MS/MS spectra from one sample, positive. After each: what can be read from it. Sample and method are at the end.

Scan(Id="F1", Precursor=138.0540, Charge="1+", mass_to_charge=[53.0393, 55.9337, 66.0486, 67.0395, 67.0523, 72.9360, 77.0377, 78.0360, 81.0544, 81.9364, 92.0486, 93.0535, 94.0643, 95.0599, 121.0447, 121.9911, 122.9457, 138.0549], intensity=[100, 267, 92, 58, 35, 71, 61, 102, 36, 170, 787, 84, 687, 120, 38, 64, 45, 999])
The ion is C7H8NO2+. (p = 1.00). Elutes at 0.1 min.
Peak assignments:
53.0393: C4H5+ (loss of C3H3NO2)
77.0377: C6H5+ (loss of CH3NO2)
92.0486: C6H6N+ (loss of CH2O2)
94.0643: C6H8N+ (loss of CO2)
138.0549: C7H8NO2+ (precursor)

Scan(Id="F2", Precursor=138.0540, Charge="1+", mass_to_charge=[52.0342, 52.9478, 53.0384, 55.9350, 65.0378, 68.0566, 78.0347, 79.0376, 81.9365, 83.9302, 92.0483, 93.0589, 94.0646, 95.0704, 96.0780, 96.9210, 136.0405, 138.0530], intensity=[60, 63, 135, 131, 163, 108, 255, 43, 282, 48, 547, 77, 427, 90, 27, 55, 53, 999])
The ion is C7H8NO2+. (p = 1.00). Elutes at 0.1 min.
Peak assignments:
53.0384: C4H5+ (loss of C3H3NO2)
65.0378: C5H5+ (loss of C2H3NO2)
78.0347: C5H4N+ (loss of C2H4O2)
92.0483: C6H6N+ (loss of CH2O2)
94.0646: C6H8N+ (loss of CO2)
138.0530: C7H8NO2+ (precursor)

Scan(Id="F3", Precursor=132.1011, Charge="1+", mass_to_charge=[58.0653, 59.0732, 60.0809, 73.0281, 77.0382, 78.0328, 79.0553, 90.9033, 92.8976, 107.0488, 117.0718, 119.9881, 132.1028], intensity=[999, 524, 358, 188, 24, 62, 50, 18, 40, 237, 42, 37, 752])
Likely formula C6H13NO2 ([M+H]+, ion C6H14NO2+). (p = 0.90). Elutes at 0.1 min.
Possible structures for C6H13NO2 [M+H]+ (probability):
56% Beta-alanine betaine, C[N+](C)(C)CCC(=O)[O-]
44% not listed
Peak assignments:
58.0653: C3H8N+ (loss of C3H6O2)
60.0809: C3H10N+ (loss of C3H4O2)
73.0281: C3H5O2+ (loss of C3H9N)
79.0553: C6H7+ (loss of 2 H2O + NH3)
132.1028: C6H14NO2+ (precursor)

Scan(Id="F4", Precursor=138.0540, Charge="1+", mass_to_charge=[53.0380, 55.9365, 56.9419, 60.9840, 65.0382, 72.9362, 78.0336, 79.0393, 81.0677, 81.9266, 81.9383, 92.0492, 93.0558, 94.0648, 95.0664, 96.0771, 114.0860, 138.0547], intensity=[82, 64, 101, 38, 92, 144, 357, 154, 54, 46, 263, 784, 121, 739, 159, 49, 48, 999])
The ion is C7H8NO2+. Likely class: Pyridines and derivatives. (p = 1.00). Elutes at 0.1 min.
Peak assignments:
53.0380: C4H5+ (loss of C3H3NO2)
65.0382: C5H5+ (loss of C2H3NO2)
78.0336: C5H4N+ (loss of C2H4O2)
92.0492: C6H6N+ (loss of CH2O2)
94.0648: C6H8N+ (loss of CO2)
138.0547: C7H8NO2+ (precursor)

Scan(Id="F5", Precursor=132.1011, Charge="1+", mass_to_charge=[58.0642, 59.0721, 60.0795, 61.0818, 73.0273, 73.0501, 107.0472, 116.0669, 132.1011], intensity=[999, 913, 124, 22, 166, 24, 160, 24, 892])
The ion is C6H14NO2+. Likely class: Organonitrogen compounds. (p = 1.00). Elutes at 0.2 min.
Possible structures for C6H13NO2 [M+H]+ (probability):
44% Beta-alanine betaine, C[N+](C)(C)CCC(=O)[O-]
56% not listed
Peak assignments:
58.0642: C3H8N+ (loss of C3H6O2)
60.0795: C3H10N+ (loss of C3H4O2)
73.0273: C3H5O2+ (loss of C3H9N)
132.1011: C6H14NO2+ (precursor)

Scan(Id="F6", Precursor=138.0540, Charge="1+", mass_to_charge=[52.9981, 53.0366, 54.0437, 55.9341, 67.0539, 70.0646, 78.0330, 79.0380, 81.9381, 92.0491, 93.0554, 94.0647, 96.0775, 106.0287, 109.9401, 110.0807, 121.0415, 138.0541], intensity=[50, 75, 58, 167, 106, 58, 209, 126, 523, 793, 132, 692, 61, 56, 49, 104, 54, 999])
The ion is C7H8NO2+. (p = 1.00). Elutes at 0.2 min.
Peak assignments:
67.0539: C5H7+ (loss of C2HNO2)
78.0330: C5H4N+ (loss of C2H4O2)
92.0491: C6H6N+ (loss of CH2O2)
94.0647: C6H8N+ (loss of CO2)
106.0287: C6H4NO+ (loss of CH4O)
138.0541: C7H8NO2+ (precursor)

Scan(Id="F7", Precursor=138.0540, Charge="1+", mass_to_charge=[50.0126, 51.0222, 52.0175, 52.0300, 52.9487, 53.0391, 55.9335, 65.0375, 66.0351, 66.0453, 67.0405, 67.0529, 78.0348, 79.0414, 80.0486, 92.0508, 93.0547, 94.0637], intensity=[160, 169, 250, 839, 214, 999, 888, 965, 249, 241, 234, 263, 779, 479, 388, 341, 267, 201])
The ion is C7H8NO2+. Likely class: Pyridines and derivatives. (p = 1.00). Elutes at 0.2 min.
Peak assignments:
51.0222: C4H3+ (loss of C3H5NO2)
52.0175: C3H2N+ (loss of C4H6O2)
53.0391: C4H5+ (loss of C3H3NO2)
65.0375: C5H5+ (loss of C2H3NO2)
66.0351: C4H4N+ (loss of C3H4O2)
67.0529: C5H7+ (loss of C2HNO2)
78.0348: C5H4N+ (loss of C2H4O2)
80.0486: C5H6N+ (loss of C2H2O2)
92.0508: C6H6N+ (loss of CH2O2)
94.0637: C6H8N+ (loss of CO2)

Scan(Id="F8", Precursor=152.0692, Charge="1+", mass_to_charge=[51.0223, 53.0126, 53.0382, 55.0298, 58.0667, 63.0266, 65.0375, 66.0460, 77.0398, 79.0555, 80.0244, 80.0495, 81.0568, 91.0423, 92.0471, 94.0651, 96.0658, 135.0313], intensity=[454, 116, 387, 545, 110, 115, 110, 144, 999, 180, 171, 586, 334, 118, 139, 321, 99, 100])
The ion is C8H10NO2+. (p = 0.92). Elutes at 0.3 min.
Peak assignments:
51.0223: C4H3+
53.0382: C4H5+ (loss of C4H5NO2)
65.0375: C5H5+ (loss of C3H5NO2)
77.0398: C6H5+ (loss of C2H5NO2)
79.0555: C6H7+ (loss of C2H3NO2)
80.0495: C5H6N+ (loss of C3H4O2)
94.0651: C6H8N+ (loss of C2H2O2)

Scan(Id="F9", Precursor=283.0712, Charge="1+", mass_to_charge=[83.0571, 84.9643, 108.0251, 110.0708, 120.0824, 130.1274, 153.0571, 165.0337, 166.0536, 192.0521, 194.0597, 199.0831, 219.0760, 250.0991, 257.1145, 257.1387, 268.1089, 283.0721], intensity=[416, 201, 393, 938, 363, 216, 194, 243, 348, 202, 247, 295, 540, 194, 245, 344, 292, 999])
No annotation. Elutes at 0.4 min.

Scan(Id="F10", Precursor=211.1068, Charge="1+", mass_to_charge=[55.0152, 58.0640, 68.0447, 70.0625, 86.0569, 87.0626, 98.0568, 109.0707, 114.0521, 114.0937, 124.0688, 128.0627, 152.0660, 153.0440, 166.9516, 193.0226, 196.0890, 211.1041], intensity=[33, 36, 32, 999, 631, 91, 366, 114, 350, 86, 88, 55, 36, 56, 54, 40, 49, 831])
No annotation. Elutes at 0.4 min.

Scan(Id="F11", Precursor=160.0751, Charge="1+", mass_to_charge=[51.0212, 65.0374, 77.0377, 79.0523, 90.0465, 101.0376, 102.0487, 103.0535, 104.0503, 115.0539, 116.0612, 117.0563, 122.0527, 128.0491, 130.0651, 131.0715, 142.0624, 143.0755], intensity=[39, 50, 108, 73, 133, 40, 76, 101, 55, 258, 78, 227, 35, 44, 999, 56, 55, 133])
Likely formula C10H9NO ([M+H]+, ion C10H10NO+). (p = 0.96). Elutes at 0.5 min.
Peak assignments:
65.0374: C5H5+ (loss of C5H5NO)
77.0377: C6H5+ (loss of C4H5NO)
101.0376: C8H5+ (loss of C2H5NO)
103.0535: C8H7+ (loss of C2H3NO)
104.0503: C7H6N+ (loss of C3H4O)
115.0539: C9H7+ (loss of CH3NO)
128.0491: C9H6N+ (loss of CH4O)
130.0651: C9H8N+ (loss of CH2O)

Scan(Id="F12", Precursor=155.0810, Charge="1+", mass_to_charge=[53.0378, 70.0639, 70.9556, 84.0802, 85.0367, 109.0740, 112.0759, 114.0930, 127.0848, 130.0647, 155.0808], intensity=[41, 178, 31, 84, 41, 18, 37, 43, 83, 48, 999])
Likely formula C7H10N2O2 ([M+H]+, ion C7H11N2O2+). (p = 0.96). Elutes at 0.5 min.
Possible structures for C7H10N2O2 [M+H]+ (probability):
37% Cyclo-prolylglycine, O=C1NCC(=O)N2CCCC12
7% 2-[(2S)-pyrrolidin-2-yl]-4H-1,3-oxazol-5-one, O=C1CN=C(C2CCCN2)O1
6% 3-propylidenepiperazine-2,5-dione, CCC=C1NC(=O)CNC1=O
50% not listed
Peak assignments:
53.0378: C4H5+
70.0639: C4H8N+ (loss of C3H3NO2)
84.0802: C5H10N+ (loss of C2HNO2)
112.0759: C6H10NO+ (loss of HNCO)
127.0848: C6H11N2O+ (loss of CO)
155.0808: C7H11N2O2+ (precursor)

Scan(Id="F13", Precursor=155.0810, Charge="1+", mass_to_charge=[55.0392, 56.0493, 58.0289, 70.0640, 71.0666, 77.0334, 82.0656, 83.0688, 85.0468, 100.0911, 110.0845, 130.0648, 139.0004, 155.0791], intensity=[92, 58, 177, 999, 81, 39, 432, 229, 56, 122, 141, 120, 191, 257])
Likely formula C7H10N2O2 ([M+H]+, ion C7H11N2O2+). Likely class: Carboxylic acids and derivatives. (p = 0.95). Elutes at 0.5 min.
Possible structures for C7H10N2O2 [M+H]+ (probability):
36% Cyclo-prolylglycine, O=C1NCC(=O)N2CCCC12
15% 3-prop-2-enylpiperazine-2,5-dione, C=CCC1NC(=O)CNC1=O
6% 3-propan-2-ylidenepiperazine-2,5-dione, CC(C)=C1NC(=O)CNC1=O
3% 6,7,8,8a-tetrahydro-4H-pyrrolo[1,2-a]pyrazine-1,3-dione, O=C1CN2CCCC2C(=O)N1
40% not listed
Peak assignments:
56.0493: C3H6N+ (loss of C4H5NO2)
58.0289: C2H4NO+ (loss of C5H7NO)
70.0640: C4H8N+ (loss of C3H3NO2)
82.0656: C5H8N+ (loss of C2H3NO2)

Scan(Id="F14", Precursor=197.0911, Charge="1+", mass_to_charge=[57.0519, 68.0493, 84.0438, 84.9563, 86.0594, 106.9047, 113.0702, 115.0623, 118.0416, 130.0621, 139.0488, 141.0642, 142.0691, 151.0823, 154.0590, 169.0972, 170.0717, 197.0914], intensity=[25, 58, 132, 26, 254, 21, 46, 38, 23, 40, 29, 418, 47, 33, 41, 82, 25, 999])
The ion is C9H13N2O3+. (p = 0.99). Elutes at 0.6 min.
Possible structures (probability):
11% CC=C1NC(=O)C2CC(O)CN2C1=O as [M+H]+ (in silico)
5% O=C1NC(CCO)C(=O)N2CC(O)CC12 as [M+H-H2O]+
84% not listed
Peak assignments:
68.0493: C4H6N+
84.0438: C4H6NO+
86.0594: C4H8NO+
113.0702: C5H9N2O+ (loss of C4H4O2)
139.0488: C6H7N2O2+ (loss of C3H6O)
141.0642: C6H9N2O2+ (loss of C3H4O)
169.0972: C8H13N2O2+ (loss of CO)
197.0914: C9H13N2O3+ (precursor)

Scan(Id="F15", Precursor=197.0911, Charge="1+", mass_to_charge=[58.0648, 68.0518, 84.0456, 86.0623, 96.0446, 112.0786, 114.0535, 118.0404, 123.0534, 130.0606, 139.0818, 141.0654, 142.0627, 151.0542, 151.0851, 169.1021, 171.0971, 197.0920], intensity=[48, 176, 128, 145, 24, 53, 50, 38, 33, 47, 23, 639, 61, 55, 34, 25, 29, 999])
The ion is C9H13N2O3+. (p = 0.99). Elutes at 0.6 min.
Possible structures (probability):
11% CC=C1NC(=O)C2CC(O)CN2C1=O as [M+H]+ (in silico)
5% O=C1NC(CCO)C(=O)N2CC(O)CC12 as [M+H-H2O]+
84% not listed
Peak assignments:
58.0648: C3H8N+
84.0456: C4H6NO+
114.0535: C5H8NO2+ (loss of C4H5NO)
123.0534: C6H7N2O+ (loss of C3H6O2)
141.0654: C6H9N2O2+ (loss of C3H4O)
151.0851: C8H11N2O+ (loss of CH2O2)
197.0920: C9H13N2O3+ (precursor)

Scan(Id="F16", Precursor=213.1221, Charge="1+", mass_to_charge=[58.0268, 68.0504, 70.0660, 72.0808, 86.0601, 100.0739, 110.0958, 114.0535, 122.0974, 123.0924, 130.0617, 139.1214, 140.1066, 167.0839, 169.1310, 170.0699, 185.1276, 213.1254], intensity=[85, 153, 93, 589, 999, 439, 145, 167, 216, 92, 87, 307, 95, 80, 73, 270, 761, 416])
Likely formula C10H16N2O3 ([M+H]+, ion C10H17N2O3+). Likely class: Carboxylic acids and derivatives. (p = 0.96). Elutes at 0.7 min.
Possible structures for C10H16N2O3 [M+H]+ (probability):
48% CC(C)C1NC(=O)C2CC(O)CN2C1=O
6% CC(C)C1NC(=O)C2C(O)CCN2C1=O
46% not listed
Peak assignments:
68.0504: C4H6N+
70.0660: C4H8N+
72.0808: C4H10N+
86.0601: C4H8NO+
100.0739: C5H10NO+
110.0958: C7H12N+
114.0535: C5H8NO2+ (loss of C5H9NO)
122.0974: C8H12N+ (loss of C2H5NO3)
123.0924: C7H11N2+ (loss of C3H6O3)
139.1214: C8H15N2+ (loss of C2H2O3)
140.1066: C8H14NO+ (loss of C2H3NO2)
185.1276: C9H17N2O2+ (loss of CO)

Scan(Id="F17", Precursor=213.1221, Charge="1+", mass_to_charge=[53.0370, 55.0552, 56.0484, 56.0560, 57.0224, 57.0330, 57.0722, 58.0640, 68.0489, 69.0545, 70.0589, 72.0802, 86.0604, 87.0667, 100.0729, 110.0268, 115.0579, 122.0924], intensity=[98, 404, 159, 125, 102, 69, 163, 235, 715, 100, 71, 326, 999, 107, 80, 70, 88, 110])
Likely formula C10H16N2O3 ([M+H]+, ion C10H17N2O3+). (p = 0.95). Elutes at 0.7 min.
Possible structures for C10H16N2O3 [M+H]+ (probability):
49% CC(C)C1NC(=O)C2CC(O)CN2C1=O
10% CC(C)C1NC(=O)C2C(O)CCN2C1=O
41% not listed
Peak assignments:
53.0370: C4H5+
55.0552: C4H7+
56.0484: C3H6N+
57.0330: C3H5O+
58.0640: C3H8N+
68.0489: C4H6N+
72.0802: C4H10N+
86.0604: C4H8NO+

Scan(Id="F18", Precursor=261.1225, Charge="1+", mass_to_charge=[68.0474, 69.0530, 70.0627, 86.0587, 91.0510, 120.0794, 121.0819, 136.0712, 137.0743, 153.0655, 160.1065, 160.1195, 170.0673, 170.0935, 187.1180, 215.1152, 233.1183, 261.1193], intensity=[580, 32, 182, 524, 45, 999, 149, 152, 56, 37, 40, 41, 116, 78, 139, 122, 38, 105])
Likely formula C14H16N2O3 ([M+H]+, ion C14H17N2O3+). (p = 0.91). Elutes at 1.0 min.
Possible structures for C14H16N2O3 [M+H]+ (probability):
25% cyclo(Phe-4-Hyp), O=C1C(Cc2ccccc2)N=C(O)C2CC(O)CN12
21% cyclo(-L-Phe-D-6-Hyp), O=C1C(Cc2ccccc2)N=C(O)C2(O)CCCN12
15% 3S-hydroxylcyclo(S-Pro-S-Phe), O=C1NC(Cc2ccccc2)C(=O)N2C(O)CCC12
39% not listed
Peak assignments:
86.0587: C4H8NO+
91.0510: C2H7N2O2+
120.0794: C8H10N+
215.1152: C13H15N2O+ (loss of CH2O2)

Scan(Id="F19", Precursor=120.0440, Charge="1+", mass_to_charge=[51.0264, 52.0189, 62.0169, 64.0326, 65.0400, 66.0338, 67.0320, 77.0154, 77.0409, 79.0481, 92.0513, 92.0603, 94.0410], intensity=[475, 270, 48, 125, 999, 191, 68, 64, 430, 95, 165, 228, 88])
Likely formula C7H5NO ([M+H]+, ion C7H6NO+). (p = 0.92). Elutes at 1.2 min.
Possible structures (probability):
11% Benzoxazole, c1ccc2ocnc2c1 as [M+H]+
9% 2-Aminobenzoic acid, Nc1ccccc1C(=O)O as [M+H-H2O]+
7% 3-(furan-2-yl)prop-2-enenitrile, N#CC=Cc1ccco1 as [M+H]+
4% Benzisoxazole, c1ccc2oncc2c1 as [M+H]+
69% not listed
Peak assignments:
52.0189: C3H2N+ (loss of C4H4O)
65.0400: C5H5+ (loss of C2HNO)
66.0338: C4H4N+ (loss of C3H2O)

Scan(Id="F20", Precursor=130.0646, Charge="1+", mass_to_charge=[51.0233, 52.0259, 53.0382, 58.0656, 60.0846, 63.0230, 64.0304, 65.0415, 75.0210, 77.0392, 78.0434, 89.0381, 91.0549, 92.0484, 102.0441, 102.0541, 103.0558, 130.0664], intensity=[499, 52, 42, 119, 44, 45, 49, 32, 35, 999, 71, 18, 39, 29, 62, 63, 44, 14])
The ion is C9H8N+. (p = 1.00). Elutes at 1.3 min.
Peak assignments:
51.0233: C4H3+ (loss of C5H5N)
53.0382: C4H5+ (loss of C5H3N)
63.0230: C5H3+ (loss of C4H5N)
77.0392: C6H5+ (loss of C3H3N)

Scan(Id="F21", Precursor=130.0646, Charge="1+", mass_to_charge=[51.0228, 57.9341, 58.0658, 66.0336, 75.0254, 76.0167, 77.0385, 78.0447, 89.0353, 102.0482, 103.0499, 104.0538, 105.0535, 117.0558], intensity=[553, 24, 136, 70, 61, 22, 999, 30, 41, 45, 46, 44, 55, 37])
The ion is C9H8N+. (p = 1.00). Elutes at 1.3 min.
Peak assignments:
51.0228: C4H3+ (loss of C5H5N)
66.0336: C4H4N+ (loss of C5H4)
77.0385: C6H5+ (loss of C3H3N)

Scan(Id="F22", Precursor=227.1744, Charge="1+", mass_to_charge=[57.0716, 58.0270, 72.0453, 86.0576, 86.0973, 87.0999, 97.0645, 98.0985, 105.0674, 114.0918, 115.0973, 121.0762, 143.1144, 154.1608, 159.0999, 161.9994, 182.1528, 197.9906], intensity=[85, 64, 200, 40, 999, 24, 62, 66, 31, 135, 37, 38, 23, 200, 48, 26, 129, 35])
Likely formula C12H22N2O2 ([M+H]+, ion C12H23N2O2+). (p = 0.94). Elutes at 1.5 min.
Possible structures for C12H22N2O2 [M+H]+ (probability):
51% Cyclo(L-leucyl-leucyl), CC(C)CC1NC(=O)C(CC(C)C)NC1=O
4% Cyclo-(Leu-Ile), CCC(C)C1N=C(O)C(CC(C)C)N=C1O
45% not listed
Peak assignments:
58.0270: C2H4NO+
72.0453: C3H6NO+
86.0973: C5H12N+
97.0645: C6H9O+
114.0918: C6H12NO+
182.1528: C11H20NO+ (loss of CH3NO)

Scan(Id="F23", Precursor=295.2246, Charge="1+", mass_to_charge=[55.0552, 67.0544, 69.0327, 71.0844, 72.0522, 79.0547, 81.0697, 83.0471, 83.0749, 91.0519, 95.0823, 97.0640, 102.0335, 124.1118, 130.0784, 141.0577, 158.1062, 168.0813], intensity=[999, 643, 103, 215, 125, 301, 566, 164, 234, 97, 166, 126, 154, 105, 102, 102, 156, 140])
The ion is C18H31O3+. (p = 0.98). Elutes at 1.9 min.
Peak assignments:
55.0552: C4H7+
67.0544: C5H7+
69.0327: C4H5O+
71.0844: C5H11+
79.0547: C6H7+
81.0697: C6H9+
97.0640: C6H9O+

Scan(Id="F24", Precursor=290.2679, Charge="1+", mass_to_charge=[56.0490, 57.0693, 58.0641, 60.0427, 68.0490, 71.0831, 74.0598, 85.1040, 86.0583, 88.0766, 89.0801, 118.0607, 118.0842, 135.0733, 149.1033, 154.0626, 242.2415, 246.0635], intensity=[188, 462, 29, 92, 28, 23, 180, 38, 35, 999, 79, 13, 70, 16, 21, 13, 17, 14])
The ion is C16H36NO3+. Likely class: Organonitrogen compounds. (p = 0.97). Elutes at 2.0 min.
Possible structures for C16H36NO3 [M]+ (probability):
30% dodecyl-hydroxy-bis(2-hydroxyethyl)azanium, CCCCCCCCCCCC[N+](O)(CCO)CCO
70% not listed
Peak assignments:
56.0490: C3H6N+
57.0693: C4H9+
60.0427: C2H6NO+
74.0598: C3H8NO+
88.0766: C4H10NO+
118.0842: C5H12NO2+

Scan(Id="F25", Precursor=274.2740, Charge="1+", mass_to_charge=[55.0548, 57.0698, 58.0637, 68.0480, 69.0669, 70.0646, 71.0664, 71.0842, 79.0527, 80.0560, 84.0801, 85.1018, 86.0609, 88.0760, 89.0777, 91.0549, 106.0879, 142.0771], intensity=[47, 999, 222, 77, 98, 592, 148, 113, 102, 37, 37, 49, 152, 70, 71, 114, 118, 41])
The ion is C16H36NO2+. (p = 0.99). Elutes at 2.0 min.
Possible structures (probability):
31% Lauryldiethanolamine, CCCCCCCCCCCCN(CCO)CCO as [M+H]+
5% 2-[2-ethyldecyl(2-hydroxyethyl)amino]ethanol, CCCCCCCCC(CC)CN(CCO)CCO as [M+H]+
4% Palmitic acid, CCCCCCCCCCCCCCCC(=O)O as [M+NH4]+
60% not listed
Peak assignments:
55.0548: C4H7+
57.0698: C4H9+
58.0637: C3H8N+
68.0480: C4H6N+
70.0646: C4H8N+
71.0842: C5H11+
79.0527: C6H7+
85.1018: C6H13+
86.0609: C4H8NO+
88.0760: C4H10NO+

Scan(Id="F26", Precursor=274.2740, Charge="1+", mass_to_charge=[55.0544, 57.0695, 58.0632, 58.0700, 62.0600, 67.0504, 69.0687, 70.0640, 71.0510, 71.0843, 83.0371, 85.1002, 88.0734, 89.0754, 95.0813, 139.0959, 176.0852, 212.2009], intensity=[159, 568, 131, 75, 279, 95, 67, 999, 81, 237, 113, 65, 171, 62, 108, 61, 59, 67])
Likely formula C16H35NO2 ([M+H]+, ion C16H36NO2+). (p = 0.94). Elutes at 2.0 min.
Possible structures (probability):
34% Lauryldiethanolamine, CCCCCCCCCCCCN(CCO)CCO as [M+H]+
13% Palmitic acid, CCCCCCCCCCCCCCCC(=O)O as [M+NH4]+
4% Methyl pentadecanoate, CCCCCCCCCCCCCCC(=O)OC as [M+NH4]+
49% not listed
Peak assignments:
55.0544: C4H7+
57.0695: C4H9+
62.0600: C2H8NO+
69.0687: C5H9+
70.0640: C4H8N+
71.0843: C5H11+
85.1002: C6H13+
212.2009: C13H26NO+ (loss of C3H10O)

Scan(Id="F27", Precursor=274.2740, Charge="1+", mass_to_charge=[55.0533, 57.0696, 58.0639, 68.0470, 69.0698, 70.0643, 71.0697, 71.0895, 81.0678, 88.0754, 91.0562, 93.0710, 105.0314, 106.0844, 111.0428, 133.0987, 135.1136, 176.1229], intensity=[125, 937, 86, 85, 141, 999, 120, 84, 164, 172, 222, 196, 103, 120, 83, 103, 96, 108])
Likely formula C16H35NO2 ([M+H]+, ion C16H36NO2+). (p = 0.94). Elutes at 2.1 min.
Possible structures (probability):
34% Lauryldiethanolamine, CCCCCCCCCCCCN(CCO)CCO as [M+H]+
8% Palmitic acid, CCCCCCCCCCCCCCCC(=O)O as [M+NH4]+
58% not listed
Peak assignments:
55.0533: C4H7+
57.0696: C4H9+
58.0639: C3H8N+
69.0698: C5H9+
70.0643: C4H8N+
88.0754: C4H10NO+
93.0710: C7H9+
106.0844: C4H12NO2+

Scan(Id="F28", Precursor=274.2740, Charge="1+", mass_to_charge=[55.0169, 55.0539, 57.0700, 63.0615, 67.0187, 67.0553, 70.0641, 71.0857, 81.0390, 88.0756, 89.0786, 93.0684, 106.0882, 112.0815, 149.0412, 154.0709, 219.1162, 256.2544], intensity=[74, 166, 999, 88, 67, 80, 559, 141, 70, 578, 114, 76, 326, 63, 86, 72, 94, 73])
Likely formula C16H35NO2 ([M+H]+, ion C16H36NO2+). (p = 0.94). Elutes at 2.2 min.
Possible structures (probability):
34% Lauryldiethanolamine, CCCCCCCCCCCCN(CCO)CCO as [M+H]+
7% Palmitic acid, CCCCCCCCCCCCCCCC(=O)O as [M+NH4]+
59% not listed
Peak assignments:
55.0169: C3H3O+
55.0539: C4H7+
57.0700: C4H9+
67.0553: C5H7+
70.0641: C4H8N+
71.0857: C5H11+
88.0756: C4H10NO+
93.0684: C7H9+

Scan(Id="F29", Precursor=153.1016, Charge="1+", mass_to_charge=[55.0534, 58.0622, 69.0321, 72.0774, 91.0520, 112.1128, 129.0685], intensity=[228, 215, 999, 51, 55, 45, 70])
Likely formula C8H12N2O ([M+H]+, ion C8H13N2O+). (p = 0.90). Elutes at 2.2 min.
Peak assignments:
55.0534: C4H7+ (loss of C4H6N2O)
69.0321: C4H5O+ (loss of C4H8N2)

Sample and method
Organism: Antarctic bacteria
Instrument: Agilent QTOF
Study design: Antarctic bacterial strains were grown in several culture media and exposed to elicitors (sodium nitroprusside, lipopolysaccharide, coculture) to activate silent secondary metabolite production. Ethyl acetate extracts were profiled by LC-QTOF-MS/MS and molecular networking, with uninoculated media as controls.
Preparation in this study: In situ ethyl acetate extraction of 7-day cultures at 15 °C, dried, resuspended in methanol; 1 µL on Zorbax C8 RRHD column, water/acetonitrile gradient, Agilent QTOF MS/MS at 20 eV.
Sample metadata: medium: M1; treatment: sodium nitroprusside (SNP)
Study: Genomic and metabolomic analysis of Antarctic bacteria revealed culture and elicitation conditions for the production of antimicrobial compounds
